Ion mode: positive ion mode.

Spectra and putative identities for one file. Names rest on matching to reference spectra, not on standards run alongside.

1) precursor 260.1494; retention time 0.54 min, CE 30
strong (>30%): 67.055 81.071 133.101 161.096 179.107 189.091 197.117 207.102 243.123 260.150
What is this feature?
The ion is C12H22NO5+.
Fragment ions: m/z 67.055 C5H7+; m/z 81.071 C6H9+; m/z 133.101 C10H13+; m/z 161.096 C11H13O+ (loss of CH9NO4); m/z 179.107 C11H15O2+ (loss of CH7NO3); m/z 189.091 C12H13O2+ (loss of H9NO3); m/z 197.117 C11H17O3+ (loss of CH5NO2); m/z 207.102 C12H15O3+ (loss of 2 H2O + NH3); m/z 243.123 C12H19O5+ (loss of NH3); m/z 260.150 C12H22NO5+ (precursor)

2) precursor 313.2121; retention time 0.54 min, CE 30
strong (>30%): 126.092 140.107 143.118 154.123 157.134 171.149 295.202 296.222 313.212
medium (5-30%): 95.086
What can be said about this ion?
Likely formula C16H28N2O4 ([M+H]+, ion C16H29N2O4+).
Fragment ions: m/z 95.086 C7H11+; m/z 126.092 C7H12NO+; m/z 140.107 C8H14NO+; m/z 143.118 C7H15N2O+; m/z 154.123 C9H16NO+; m/z 157.134 C8H17N2O+; m/z 171.149 C9H19N2O+; m/z 313.212 C16H29N2O4+ (precursor)

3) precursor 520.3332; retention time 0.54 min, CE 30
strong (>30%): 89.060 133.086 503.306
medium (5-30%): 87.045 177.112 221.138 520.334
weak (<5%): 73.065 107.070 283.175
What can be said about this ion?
[M+NH4]+ of C22H46O12. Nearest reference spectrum undecaethylene glycol, OCCOCCOCCOCCOCCOCCOCCOCCOCCOCCOCCO; the fit is partial, so an isomer is as likely.
Fragment ions: m/z 73.065 C4H9O+; m/z 87.045 C4H7O2+; m/z 89.060 C4H9O2+; m/z 133.086 C6H13O3+; m/z 177.112 C8H17O4+; m/z 503.306 C22H47O12+ (loss of NH3); m/z 520.334 C22H50NO12+ (precursor)
